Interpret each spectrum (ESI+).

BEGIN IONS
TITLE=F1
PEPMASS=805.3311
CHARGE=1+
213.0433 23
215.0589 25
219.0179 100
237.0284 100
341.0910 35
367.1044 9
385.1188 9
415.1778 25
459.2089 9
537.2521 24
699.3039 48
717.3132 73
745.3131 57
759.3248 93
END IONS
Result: Unassigned. tR 3.7 min.

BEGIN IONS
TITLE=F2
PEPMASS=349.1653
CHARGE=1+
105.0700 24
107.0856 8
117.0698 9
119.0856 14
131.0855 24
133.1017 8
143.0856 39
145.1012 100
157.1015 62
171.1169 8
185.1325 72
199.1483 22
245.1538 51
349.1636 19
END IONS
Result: Best ion formula, uncertain: C19H25O6+. (p = 0.51). tR 3.2 min.
Fragment ions: m/z 349.1636 precursor; m/z 245.1538 C16H21O2+ loss of C3H4O4; m/z 199.1483 C15H19+ loss of C4H6O6; m/z 185.1325 C14H17+ loss of C5H8O6; m/z 171.1169 C13H15+ loss of C6H10O6; m/z 157.1015 C12H13+ loss of C7H12O6; m/z 145.1012 C11H13+; m/z 143.0856 C11H11+; m/z 133.1017 C10H13+; m/z 131.0855 C10H11+; m/z 119.0856 C9H11+; m/z 117.0698 C9H9+; m/z 107.0856 C8H11+; m/z 105.0700 C8H9+

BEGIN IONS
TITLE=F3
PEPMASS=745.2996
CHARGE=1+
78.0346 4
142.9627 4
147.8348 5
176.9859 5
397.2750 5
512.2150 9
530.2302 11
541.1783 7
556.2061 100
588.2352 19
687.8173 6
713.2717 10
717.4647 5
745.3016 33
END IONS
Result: Not annotated. tR 3.9 min.

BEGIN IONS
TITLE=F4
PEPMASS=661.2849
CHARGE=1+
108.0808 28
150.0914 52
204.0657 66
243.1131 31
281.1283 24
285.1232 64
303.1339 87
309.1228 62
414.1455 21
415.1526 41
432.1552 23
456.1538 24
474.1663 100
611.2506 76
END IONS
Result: Likely formula C35H40N4O9 ([M+H]+, ion C35H41N4O9+). Likely class: Tetrapyrroles and derivatives. (p = 0.99). tR 3.6 min.
Fragment ions: m/z 611.2506 C34H35N4O7+ loss of CH6O2; m/z 474.1663 C26H24N3O6+ loss of C9H17NO3; m/z 456.1538 C23H24N2O8+•; m/z 432.1552 C24H22N3O5+; m/z 415.1526 C24H21N3O4+•; m/z 414.1455 C24H20N3O4+; m/z 309.1228 C18H17N2O3+; m/z 303.1339 C16H19N2O4+; m/z 285.1232 C16H17N2O3+; m/z 281.1283 C17H17N2O2+; m/z 243.1131 C14H15N2O2+; m/z 204.0657 C11H10NO3+; m/z 150.0914 C9H12NO+; m/z 108.0808 C7H10N+
Chance of each structure for C35H40N4O9 [M+H]+: 0.20 CCc1c(Cc2[nH]c3c(c2C)C(=O)C(C(=O)OC)C3c2[nH]c(C=C3NC(=O)C(C(O)CO)=C3C)c(C)c2CCC(=O)O)[nH]c(C=O)c1C (in silico); 0.80 none of these

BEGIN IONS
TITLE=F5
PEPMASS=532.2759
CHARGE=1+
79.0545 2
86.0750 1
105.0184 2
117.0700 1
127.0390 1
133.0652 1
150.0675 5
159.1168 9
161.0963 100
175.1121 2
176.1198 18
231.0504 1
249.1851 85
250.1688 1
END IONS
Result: Best formula C25H38O11 as [M+NH4]+; not identified further. tR 4.3 min.
Fragment ions: m/z 249.1851 C16H25O2+; m/z 176.1198 C12H16O+•; m/z 161.0963 C11H13O+; m/z 159.1168 C12H15+

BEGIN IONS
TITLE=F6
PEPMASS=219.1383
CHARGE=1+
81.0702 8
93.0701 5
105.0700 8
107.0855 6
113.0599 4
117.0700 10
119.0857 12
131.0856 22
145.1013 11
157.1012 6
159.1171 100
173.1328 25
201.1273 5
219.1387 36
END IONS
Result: The ion is C14H19O2+. (p = 1.00). tR 3.4 min.
Fragment ions: m/z 219.1387 precursor; m/z 201.1273 C14H17O+ loss of H2O; m/z 173.1328 C13H17+ loss of CH2O2; m/z 159.1171 C12H15+ loss of C2H4O2; m/z 157.1012 C12H13+ loss of C2H6O2; m/z 145.1013 C11H13+ loss of C3H6O2; m/z 131.0856 C10H11+ loss of C4H8O2; m/z 119.0857 C9H11+ loss of C5H8O2; m/z 117.0700 C9H9+ loss of C5H10O2; m/z 113.0599 C6H9O2+ loss of C8H10; m/z 107.0855 C8H11+ loss of C6H8O2; m/z 105.0700 C8H9+ loss of C6H10O2; m/z 93.0701 C7H9+ loss of C7H10O2; m/z 81.0702 C6H9+ loss of C8H10O2

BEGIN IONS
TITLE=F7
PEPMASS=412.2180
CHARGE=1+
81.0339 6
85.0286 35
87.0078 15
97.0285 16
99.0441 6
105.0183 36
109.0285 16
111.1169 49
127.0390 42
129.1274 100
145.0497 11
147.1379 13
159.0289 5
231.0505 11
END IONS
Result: Likely formula C17H30O10 ([M+NH4]+, ion C17H34NO10+). Likely class: Fatty Acyls. (p = 0.99). tR 2.5 min.
Fragment ions: m/z 159.0289 C6H7O5+; m/z 147.1379 C8H19O2+; m/z 145.0497 C6H9O4+; m/z 129.1274 C8H17O+; m/z 127.0390 C6H7O3+; m/z 111.1169 C8H15+; m/z 109.0285 C6H5O2+; m/z 105.0183 C3H5O4+; m/z 99.0441 C5H7O2+; m/z 97.0285 C5H5O2+; m/z 87.0078 C3H3O3+; m/z 85.0286 C4H5O2+; m/z 81.0339 C5H5O+

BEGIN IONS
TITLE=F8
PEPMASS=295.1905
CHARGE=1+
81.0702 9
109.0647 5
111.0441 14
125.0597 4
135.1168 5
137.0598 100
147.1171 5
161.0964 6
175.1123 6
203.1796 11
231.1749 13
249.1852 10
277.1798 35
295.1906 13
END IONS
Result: The ion is C17H27O4+. (p = 0.99). tR 4.4 min.
Fragment ions: m/z 295.1906 precursor; m/z 277.1798 C17H25O3+ loss of H2O; m/z 249.1852 C16H25O2+ loss of CH2O2; m/z 231.1749 C16H23O+ loss of CH2O2 + H2O; m/z 203.1796 C15H23+ loss of C2H4O4; m/z 175.1123 C12H15O+ loss of C5H12O3; m/z 161.0964 C11H13O+ loss of C6H14O3; m/z 147.1171 C11H15+ loss of C6H12O4; m/z 137.0598 C8H9O2+ loss of C9H18O2; m/z 135.1168 C10H15+ loss of C7H12O4; m/z 111.0441 C6H7O2+ loss of C11H20O2; m/z 109.0647 C7H9O+ loss of C10H18O3; m/z 81.0702 C6H9+

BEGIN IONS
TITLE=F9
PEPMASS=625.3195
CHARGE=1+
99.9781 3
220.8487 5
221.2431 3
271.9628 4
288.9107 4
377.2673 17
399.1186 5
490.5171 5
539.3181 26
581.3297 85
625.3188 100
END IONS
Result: Likely formula C30H50O12 ([M+Na]+, ion C30H50NaO12+). (p = 0.93). tR 4.3 min.
Fragment ions: m/z 625.3188 precursor; m/z 581.3297 C29H50NaO10+ loss of CO2; m/z 539.3181 C27H48NaO9+ loss of C3H2O3; m/z 377.2673 C21H38NaO4+

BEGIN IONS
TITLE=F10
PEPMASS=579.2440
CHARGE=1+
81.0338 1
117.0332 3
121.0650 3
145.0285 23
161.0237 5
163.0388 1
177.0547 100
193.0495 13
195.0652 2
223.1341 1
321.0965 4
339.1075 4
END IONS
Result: The ion is C29H39O12+. (p = 0.96). tR 3.0 min.
Fragment ions: m/z 193.0495 C10H9O4+; m/z 177.0547 C10H9O3+; m/z 161.0237 C9H5O3+; m/z 145.0285 C9H5O2+

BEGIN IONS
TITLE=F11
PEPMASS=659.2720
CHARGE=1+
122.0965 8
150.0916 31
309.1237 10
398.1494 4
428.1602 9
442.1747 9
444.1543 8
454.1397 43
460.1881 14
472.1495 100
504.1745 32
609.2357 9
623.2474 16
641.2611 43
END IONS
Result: Likely formula C35H38N4O9 ([M+H]+, ion C35H39N4O9+). Likely class: Tetrapyrroles and derivatives. (p = 1.00). tR 4.2 min.
Fragment ions: m/z 641.2611 C35H37N4O8+ loss of H2O; m/z 609.2357 C34H33N4O7+ loss of CH6O2; m/z 472.1495 C26H22N3O6+ loss of C9H17NO3; m/z 460.1881 C26H26N3O5+ loss of C9H13NO4; m/z 454.1397 C26H20N3O5+; m/z 444.1543 C25H22N3O5+; m/z 428.1602 C25H22N3O4+; m/z 398.1494 C24H20N3O3+; m/z 309.1237 C18H17N2O3+; m/z 150.0916 C9H12NO+; m/z 122.0965 C8H12N+

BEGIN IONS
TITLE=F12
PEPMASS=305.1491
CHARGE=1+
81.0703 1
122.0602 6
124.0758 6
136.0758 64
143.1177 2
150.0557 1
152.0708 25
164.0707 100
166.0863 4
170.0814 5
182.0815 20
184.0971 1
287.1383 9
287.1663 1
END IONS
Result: The ion is C16H21N2O4+. Likely class: Pyridines and derivatives. (p = 1.00). tR 2.6 min.
Fragment ions: m/z 287.1383 C16H19N2O3+ loss of H2O; m/z 182.0815 C9H12NO3+ loss of C7H9NO; m/z 170.0814 C8H12NO3+ loss of C8H9NO; m/z 166.0863 C9H12NO2+ loss of C7H9NO2; m/z 164.0707 C9H10NO2+ loss of C7H11NO2; m/z 152.0708 C8H10NO2+ loss of C8H11NO2; m/z 136.0758 C8H10NO+ loss of C8H11NO3; m/z 124.0758 C7H10NO+ loss of C9H11NO3; m/z 122.0602 C7H8NO+ loss of C9H13NO3

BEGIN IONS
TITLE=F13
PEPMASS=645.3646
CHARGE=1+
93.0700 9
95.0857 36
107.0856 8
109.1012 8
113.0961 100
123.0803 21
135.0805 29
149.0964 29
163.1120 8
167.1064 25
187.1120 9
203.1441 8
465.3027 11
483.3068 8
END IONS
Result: The ion is C36H53O10+. Likely class: Steroids and steroid derivatives. (p = 0.96). tR 3.5 min.
Fragment ions: m/z 203.1441 C14H19O+; m/z 187.1120 C13H15O+; m/z 167.1064 C10H15O2+; m/z 163.1120 C11H15O+; m/z 149.0964 C10H13O+; m/z 135.0805 C9H11O+; m/z 123.0803 C8H11O+; m/z 113.0961 C7H13O+; m/z 109.1012 C8H13+; m/z 107.0856 C8H11+; m/z 95.0857 C7H11+; m/z 93.0700 C7H9+

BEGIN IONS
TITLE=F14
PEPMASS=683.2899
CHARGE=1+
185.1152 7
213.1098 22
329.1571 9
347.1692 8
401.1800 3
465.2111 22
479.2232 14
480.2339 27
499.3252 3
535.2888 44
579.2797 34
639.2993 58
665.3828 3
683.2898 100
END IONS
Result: Unknown. tR 3.8 min.

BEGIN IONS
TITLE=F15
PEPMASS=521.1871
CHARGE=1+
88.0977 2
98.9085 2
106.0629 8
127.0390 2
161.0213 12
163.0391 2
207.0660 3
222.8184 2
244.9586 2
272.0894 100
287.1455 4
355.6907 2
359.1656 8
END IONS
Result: The ion is C26H30N2NaO8+. (p = 0.97). tR 2.6 min.
Fragment ions: m/z 359.1656 C24H23O3+ loss of C2H7N2NaO5; m/z 272.0894 C13H15NNaO4+; m/z 161.0213 C7H6NaO3+; m/z 106.0629 C5H9NNa+

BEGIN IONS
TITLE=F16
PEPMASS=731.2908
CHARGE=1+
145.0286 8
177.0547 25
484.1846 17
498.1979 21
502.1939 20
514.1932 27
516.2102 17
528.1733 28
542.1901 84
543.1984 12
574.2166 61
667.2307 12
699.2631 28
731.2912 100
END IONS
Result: No confident match or formula. tR 2.9 min.

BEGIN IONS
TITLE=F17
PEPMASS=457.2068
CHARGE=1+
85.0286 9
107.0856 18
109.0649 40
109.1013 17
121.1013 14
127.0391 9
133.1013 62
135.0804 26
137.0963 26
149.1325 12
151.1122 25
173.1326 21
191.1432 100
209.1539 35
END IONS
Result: The ion is C22H33O10+. Likely class: Fatty Acyls. (p = 1.00). tR 2.9 min.
Fragment ions: m/z 209.1539 C13H21O2+; m/z 191.1432 C13H19O+; m/z 173.1326 C13H17+; m/z 151.1122 C10H15O+; m/z 149.1325 C11H17+; m/z 137.0963 C9H13O+; m/z 135.0804 C9H11O+; m/z 133.1013 C10H13+; m/z 127.0391 C6H7O3+; m/z 121.1013 C9H13+; m/z 109.1013 C8H13+; m/z 109.0649 C7H9O+; m/z 107.0856 C8H11+; m/z 85.0286 C4H5O2+

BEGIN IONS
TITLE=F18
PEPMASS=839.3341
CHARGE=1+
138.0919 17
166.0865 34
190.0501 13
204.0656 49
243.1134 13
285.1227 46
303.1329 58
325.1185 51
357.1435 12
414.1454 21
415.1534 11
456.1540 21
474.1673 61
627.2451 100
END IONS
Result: Likely formula C41H50N4O15 ([M+H]+, ion C41H51N4O15+). Likely class: Tetrapyrroles and derivatives. (p = 0.96). tR 2.7 min.
Fragment ions: m/z 474.1673 C26H24N3O6+; m/z 415.1534 C26H23O5+; m/z 414.1454 C24H20N3O4+; m/z 357.1435 C19H21N2O5+; m/z 325.1185 C18H17N2O4+; m/z 285.1227 C16H17N2O3+; m/z 243.1134 C14H15N2O2+; m/z 204.0656 C11H10NO3+; m/z 190.0501 C10H8NO3+; m/z 166.0865 C9H12NO2+; m/z 138.0919 C8H12NO+
Chance of each structure for C41H50N4O15 [M+H]+: 0.30 Ep-PxB-2, COC(=O)C1C(=O)c2c([nH]c(Cc3[nH]c(C=O)c(C)c3CCOC3OC(CO)C(O)C(O)C3O)c2C)C1c1[nH]c(C=C2NC(=O)C(C(O)CO)=C2C)c(C)c1CCC(=O)O; 0.70 none of these

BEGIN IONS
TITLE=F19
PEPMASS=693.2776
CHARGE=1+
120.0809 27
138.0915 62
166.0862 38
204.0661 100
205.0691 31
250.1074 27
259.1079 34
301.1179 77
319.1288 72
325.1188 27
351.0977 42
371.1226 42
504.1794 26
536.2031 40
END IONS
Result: Likely formula C35H40N4O11 ([M+H]+, ion C35H41N4O11+). Likely class: Tetrapyrroles and derivatives. (p = 0.92). tR 2.9 min.
Fragment ions: m/z 536.2031 C28H30N3O8+ loss of C7H11NO3; m/z 504.1794 C32H26NO5+ loss of C3H15N3O6; m/z 371.1226 C16H21NO9+•; m/z 351.0977 C19H15N2O5+; m/z 325.1188 C18H17N2O4+; m/z 319.1288 C16H19N2O5+; m/z 301.1179 C16H17N2O4+; m/z 259.1079 C14H15N2O3+; m/z 250.1074 C13H16NO4+; m/z 204.0661 C11H10NO3+; m/z 166.0862 C9H12NO2+; m/z 138.0915 C8H12NO+; m/z 120.0809 C8H10N+

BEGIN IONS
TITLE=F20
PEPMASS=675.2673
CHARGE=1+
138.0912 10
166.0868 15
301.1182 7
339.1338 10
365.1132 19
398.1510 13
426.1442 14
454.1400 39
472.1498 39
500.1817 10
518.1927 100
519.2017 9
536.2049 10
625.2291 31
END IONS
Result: Likely formula C35H38N4O10 ([M+H]+, ion C35H39N4O10+). Likely class: Tetrapyrroles and derivatives. (p = 0.97). tR 3.2 min.
Fragment ions: m/z 625.2291 C34H33N4O8+ loss of CH6O2; m/z 519.2017 C30H31O8+ loss of C5H8N4O2; m/z 518.1927 C28H28N3O7+ loss of C7H11NO3; m/z 500.1817 C28H26N3O6+ loss of C7H13NO4; m/z 472.1498 C26H22N3O6+; m/z 454.1400 C26H20N3O5+; m/z 426.1442 C25H20N3O4+; m/z 398.1510 C24H20N3O3+; m/z 365.1132 C20H17N2O5+; m/z 339.1338 C19H19N2O4+; m/z 301.1182 C16H17N2O4+; m/z 166.0868 C9H12NO2+; m/z 138.0912 C8H12NO+

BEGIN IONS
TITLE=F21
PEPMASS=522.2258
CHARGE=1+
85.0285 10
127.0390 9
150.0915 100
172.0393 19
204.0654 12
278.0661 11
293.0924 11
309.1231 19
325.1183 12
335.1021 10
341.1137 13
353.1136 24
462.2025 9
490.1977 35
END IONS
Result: Likely formula C28H31N3O7 ([M+H]+, ion C28H32N3O7+). (p = 0.96). tR 3.4 min.
Fragment ions: m/z 490.1977 C27H28N3O6+ loss of CH4O; m/z 462.2025 C26H28N3O5+ loss of C2H4O2; m/z 353.1136 C19H17N2O5+ loss of C9H15NO2; m/z 341.1137 C18H17N2O5+ loss of C10H15NO2; m/z 335.1021 C19H15N2O4+ loss of C9H17NO3; m/z 325.1183 C18H17N2O4+ loss of C10H15NO3; m/z 309.1231 C18H17N2O3+; m/z 293.0924 C17H13N2O3+; m/z 278.0661 C13H12NO6+; m/z 204.0654 C11H10NO3+; m/z 172.0393 C10H6NO2+; m/z 150.0915 C9H12NO+; m/z 127.0390 C6H7O3+; m/z 85.0285 C4H5O2+

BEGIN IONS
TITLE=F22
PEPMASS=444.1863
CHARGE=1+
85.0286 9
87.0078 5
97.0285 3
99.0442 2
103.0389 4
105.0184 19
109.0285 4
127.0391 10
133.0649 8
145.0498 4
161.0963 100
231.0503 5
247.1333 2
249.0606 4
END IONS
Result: Likely formula C20H26O10 ([M+NH4]+, ion C20H30NO10+). (p = 0.95). tR 2.7 min.
Fragment ions: m/z 249.0606 C9H13O8+ loss of C11H17NO2; m/z 231.0503 C9H11O7+; m/z 161.0963 C11H13O+; m/z 145.0498 C6H9O4+; m/z 133.0649 C9H9O+; m/z 127.0391 C6H7O3+; m/z 105.0184 C3H5O4+; m/z 87.0078 C3H3O3+; m/z 85.0286 C4H5O2+

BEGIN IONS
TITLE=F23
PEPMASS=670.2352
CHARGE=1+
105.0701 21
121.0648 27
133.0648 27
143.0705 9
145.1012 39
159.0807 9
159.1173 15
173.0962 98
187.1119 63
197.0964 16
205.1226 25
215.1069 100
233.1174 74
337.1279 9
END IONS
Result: Best ion formula, uncertain: C30H40NO16+. (p = 0.62). tR 3.4 min.
Fragment ions: m/z 337.1279 C17H21O7+; m/z 233.1174 C14H17O3+; m/z 215.1069 C14H15O2+; m/z 205.1226 C13H17O2+; m/z 197.0964 C14H13O+; m/z 187.1119 C13H15O+; m/z 173.0962 C12H13O+; m/z 159.1173 C12H15+; m/z 159.0807 C11H11O+; m/z 145.1012 C11H13+; m/z 143.0705 C7H11O3+; m/z 133.0648 C9H9O+; m/z 121.0648 C8H9O+; m/z 105.0701 C8H9+

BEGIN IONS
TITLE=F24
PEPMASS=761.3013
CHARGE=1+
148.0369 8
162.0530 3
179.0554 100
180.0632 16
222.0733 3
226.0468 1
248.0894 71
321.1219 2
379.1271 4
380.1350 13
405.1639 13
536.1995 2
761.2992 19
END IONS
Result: Unknown. tR 2.7 min.

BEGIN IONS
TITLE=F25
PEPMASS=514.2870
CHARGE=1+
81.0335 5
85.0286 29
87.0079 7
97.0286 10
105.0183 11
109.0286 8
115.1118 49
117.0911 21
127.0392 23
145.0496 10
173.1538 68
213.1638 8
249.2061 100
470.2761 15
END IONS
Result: Likely formula C22H40O12 ([M+NH4]+, ion C22H44NO12+). (p = 0.94). tR 3.5 min.
Fragment ions: m/z 249.2061 C13H29O4+; m/z 213.1638 C16H21+; m/z 173.1538 C10H21O2+; m/z 145.0496 C6H9O4+; m/z 127.0392 C6H7O3+; m/z 117.0911 C6H13O2+; m/z 115.1118 C7H15O+; m/z 109.0286 C6H5O2+; m/z 105.0183 C3H5O4+; m/z 97.0286 C5H5O2+; m/z 87.0079 C3H3O3+; m/z 85.0286 C4H5O2+; m/z 81.0335 C5H5O+

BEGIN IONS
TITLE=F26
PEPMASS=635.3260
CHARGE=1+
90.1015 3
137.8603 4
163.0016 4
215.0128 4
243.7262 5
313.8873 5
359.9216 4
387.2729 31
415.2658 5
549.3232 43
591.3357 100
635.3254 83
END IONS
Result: Unknown. tR 4.1 min.

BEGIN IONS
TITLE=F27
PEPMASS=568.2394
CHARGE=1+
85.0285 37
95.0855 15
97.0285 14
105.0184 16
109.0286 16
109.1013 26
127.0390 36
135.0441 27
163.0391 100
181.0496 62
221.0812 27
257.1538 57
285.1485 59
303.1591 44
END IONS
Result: Likely formula C27H34O12 ([M+NH4]+, ion C27H38NO12+). (p = 0.98). tR 3.7 min.
Fragment ions: m/z 303.1591 C18H23O4+; m/z 285.1485 C18H21O3+; m/z 257.1538 C17H21O2+; m/z 221.0812 C12H13O4+; m/z 181.0496 C9H9O4+; m/z 163.0391 C9H7O3+; m/z 135.0441 C8H7O2+; m/z 127.0390 C6H7O3+; m/z 109.1013 C8H13+; m/z 109.0286 C6H5O2+; m/z 105.0184 C3H5O4+; m/z 97.0285 C5H5O2+; m/z 95.0855 C7H11+; m/z 85.0285 C4H5O2+

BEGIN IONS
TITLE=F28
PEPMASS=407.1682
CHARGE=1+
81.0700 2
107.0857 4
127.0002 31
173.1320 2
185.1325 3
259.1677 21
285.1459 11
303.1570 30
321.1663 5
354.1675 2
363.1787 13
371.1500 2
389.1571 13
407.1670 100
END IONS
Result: Likely formula C19H28O8 ([M+Na]+, ion C19H28NaO8+). (p = 0.98). tR 3.3 min.
Fragment ions: m/z 407.1670 precursor; m/z 389.1571 C19H26NaO7+ loss of H2O; m/z 363.1787 C18H28NaO6+ loss of CO2; m/z 321.1663 C16H26NaO5+ loss of C3H2O3; m/z 303.1570 C16H24NaO4+ loss of C3H4O4; m/z 285.1459 C16H22NaO3+ loss of C3H6O5; m/z 259.1677 C15H24NaO2+ loss of C4H4O6; m/z 185.1325 C14H17+; m/z 173.1320 C13H17+; m/z 127.0002 C3H4NaO4+; m/z 107.0857 C8H11+; m/z 81.0700 C6H9+

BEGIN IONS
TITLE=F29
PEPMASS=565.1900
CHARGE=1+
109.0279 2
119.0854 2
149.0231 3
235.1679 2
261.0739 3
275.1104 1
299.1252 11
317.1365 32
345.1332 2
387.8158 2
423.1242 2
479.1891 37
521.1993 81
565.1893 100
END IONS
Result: Likely formula C25H34O13 ([M+Na]+, ion C25H34NaO13+). (p = 0.96). tR 3.8 min.
Fragment ions: m/z 565.1893 precursor; m/z 521.1993 C24H34NaO11+ loss of CO2; m/z 479.1891 C22H32NaO10+ loss of C3H2O3; m/z 317.1365 C16H22NaO5+; m/z 299.1252 C16H20NaO4+

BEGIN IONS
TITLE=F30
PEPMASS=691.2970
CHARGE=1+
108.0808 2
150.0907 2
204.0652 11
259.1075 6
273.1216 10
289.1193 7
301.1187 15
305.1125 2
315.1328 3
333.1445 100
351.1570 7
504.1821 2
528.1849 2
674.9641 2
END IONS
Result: Unknown. tR 3.7 min.

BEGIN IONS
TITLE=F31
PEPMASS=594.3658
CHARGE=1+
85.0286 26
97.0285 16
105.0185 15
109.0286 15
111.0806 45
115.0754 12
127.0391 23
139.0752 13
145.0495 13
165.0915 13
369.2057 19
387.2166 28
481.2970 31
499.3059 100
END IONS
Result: Likely formula C32H48O9 ([M+NH4]+, ion C32H52NO9+). Likely class: Steroids and steroid derivatives. (p = 0.94). tR 3.8 min.
Fragment ions: m/z 499.3059 C30H43O6+ loss of C2H9NO3; m/z 481.2970 C30H41O5+ loss of C2H11NO4; m/z 387.2166 C23H31O5+; m/z 165.0915 C10H13O2+; m/z 145.0495 C6H9O4+; m/z 139.0752 C8H11O2+; m/z 127.0391 C6H7O3+; m/z 115.0754 C6H11O2+; m/z 111.0806 C7H11O+; m/z 109.0286 C6H5O2+; m/z 105.0185 C3H5O4+; m/z 97.0285 C5H5O2+; m/z 85.0286 C4H5O2+
Chance of each structure for C32H48O9 [M+NH4]+: 0.34 CC(=O)OC(C)(C)C=CC(=O)C(C)(O)C1C(O)CC2(C)C3C(O)C=C4C(CC(O)C(O)C4(C)C)C3(C)C(=O)CC12C; 0.05 CC(=O)OC1C(C(C)(O)C(=O)C=CC(C)(C)O)C2(C)CC(=O)C3(C)C4CC(O)C(O)C(C)(C)C4=CCC3C2(C)C1O; 0.04 CC(=O)OC(C)(C)C=CC(=O)C(C)(O)C1C(O)CC2(C)C3CC=C(C(C)C)C(CC(=O)CO)C3(CO)C(=O)CC12C; 0.04 CC(=O)OC1C(O)C(C(C)(O)C(=O)C=CC(C)(C)O)C2(C)CC(=O)C3(C)C4CC(O)C(O)C(C)(C)C4=CCC3C12C; 0.53 none of these

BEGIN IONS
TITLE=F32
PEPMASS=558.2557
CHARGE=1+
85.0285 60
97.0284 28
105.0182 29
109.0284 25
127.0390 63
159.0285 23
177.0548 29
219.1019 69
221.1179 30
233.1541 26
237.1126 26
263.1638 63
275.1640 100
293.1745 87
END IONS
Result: Likely formula C26H36O12 ([M+NH4]+, ion C26H40NO12+). (p = 0.98). tR 3.8 min.
Fragment ions: m/z 293.1745 C17H25O4+; m/z 275.1640 C17H23O3+; m/z 263.1638 C16H23O3+; m/z 237.1126 C13H17O4+; m/z 233.1541 C15H21O2+; m/z 221.1179 C13H17O3+; m/z 219.1019 C13H15O3+; m/z 177.0548 C10H9O3+; m/z 159.0285 C6H7O5+; m/z 127.0390 C6H7O3+; m/z 109.0284 C6H5O2+; m/z 105.0182 C3H5O4+; m/z 97.0284 C5H5O2+; m/z 85.0285 C4H5O2+

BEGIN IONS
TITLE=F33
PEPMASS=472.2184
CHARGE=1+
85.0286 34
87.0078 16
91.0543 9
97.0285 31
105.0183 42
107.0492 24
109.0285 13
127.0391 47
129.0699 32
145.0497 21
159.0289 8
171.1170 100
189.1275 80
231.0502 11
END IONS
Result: Best ion formula, uncertain: C22H34NO10+. (p = 0.68). tR 3.2 min.
Fragment ions: m/z 231.0502 C9H11O7+; m/z 189.1275 C13H17O+; m/z 171.1170 C13H15+; m/z 159.0289 C6H7O5+; m/z 145.0497 C6H9O4+; m/z 129.0699 C10H9+; m/z 127.0391 C6H7O3+; m/z 109.0285 C6H5O2+; m/z 107.0492 C7H7O+; m/z 105.0183 C3H5O4+; m/z 97.0285 C5H5O2+; m/z 91.0543 C7H7+; m/z 87.0078 C3H3O3+; m/z 85.0286 C4H5O2+

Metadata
Organism: Cucumis melo
MS platform: Q Exactive
Treatment: Pseudomonas 1606 and 3610 together
Material: leaf 5
Study: bacterized plants
